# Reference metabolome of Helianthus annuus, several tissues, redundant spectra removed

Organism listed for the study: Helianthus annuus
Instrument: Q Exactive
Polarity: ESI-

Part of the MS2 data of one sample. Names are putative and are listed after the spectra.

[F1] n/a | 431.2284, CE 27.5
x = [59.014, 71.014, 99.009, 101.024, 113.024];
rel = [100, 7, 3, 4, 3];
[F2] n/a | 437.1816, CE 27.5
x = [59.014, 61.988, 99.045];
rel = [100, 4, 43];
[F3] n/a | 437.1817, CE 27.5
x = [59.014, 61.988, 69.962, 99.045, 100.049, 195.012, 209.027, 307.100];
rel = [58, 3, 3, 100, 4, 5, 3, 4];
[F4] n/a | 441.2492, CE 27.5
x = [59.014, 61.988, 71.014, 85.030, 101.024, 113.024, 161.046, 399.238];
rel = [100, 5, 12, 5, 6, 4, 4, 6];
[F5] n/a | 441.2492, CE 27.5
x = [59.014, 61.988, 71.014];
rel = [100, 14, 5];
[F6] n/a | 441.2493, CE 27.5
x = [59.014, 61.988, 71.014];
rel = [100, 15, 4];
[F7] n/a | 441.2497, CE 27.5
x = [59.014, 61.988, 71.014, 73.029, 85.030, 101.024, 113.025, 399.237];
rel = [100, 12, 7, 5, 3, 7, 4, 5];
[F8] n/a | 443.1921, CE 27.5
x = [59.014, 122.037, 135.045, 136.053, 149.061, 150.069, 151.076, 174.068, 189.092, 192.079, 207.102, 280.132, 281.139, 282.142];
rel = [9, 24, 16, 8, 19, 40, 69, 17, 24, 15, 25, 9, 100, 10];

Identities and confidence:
F1 (431.2284): The ion is C21H35O9-.
Peaks:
- m/z 59.014 C2H3O2-
- m/z 71.014 C3H3O2-
F2 (437.1816): The ion is C22H29O9-.
Peaks:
- m/z 59.014 C2H3O2-
- m/z 99.045 C5H7O2-
F3 (437.1817): The ion is C22H29O9-.
Peaks:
- m/z 59.014 C2H3O2-
- m/z 99.045 C5H7O2-
F4 (441.2492): Likely formula C23H38O8 ([M-H]-, ion C23H37O8-).
Peaks:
- m/z 59.014 C2H3O2-
- m/z 71.014 C3H3O2-
- m/z 85.030 C4H5O2-
- m/z 101.024 C4H5O3-
- m/z 113.024 C5H5O3-
F5 (441.2492): The ion is C23H37O8-.
Peaks:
- m/z 59.014 C2H3O2-
- m/z 71.014 C3H3O2-
F6 (441.2493): The ion is C23H37O8-.
Peaks:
- m/z 59.014 C2H3O2-
- m/z 71.014 C3H3O2-
F7 (441.2497): The ion is C23H37O8-.
Peaks:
- m/z 59.014 C2H3O2-
- m/z 71.014 C3H3O2-
- m/z 73.029 C3H5O2-
- m/z 101.024 C4H5O3-
- m/z 113.025 C5H5O3-
F8 (443.1921): The ion is C21H31O10-.
Peaks:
- m/z 59.014 C2H3O2-
- m/z 122.037 C7H6O2-•
- m/z 135.045 C8H7O2-
- m/z 149.061 C9H9O2-
- m/z 150.069 C9H10O2-•
- m/z 151.076 C9H11O2-
- m/z 174.068 C11H10O2-•
- m/z 189.092 C12H13O2-
- m/z 192.079 C11H12O3-•
- m/z 207.102 C12H15O3-
- m/z 281.139 C15H21O5-
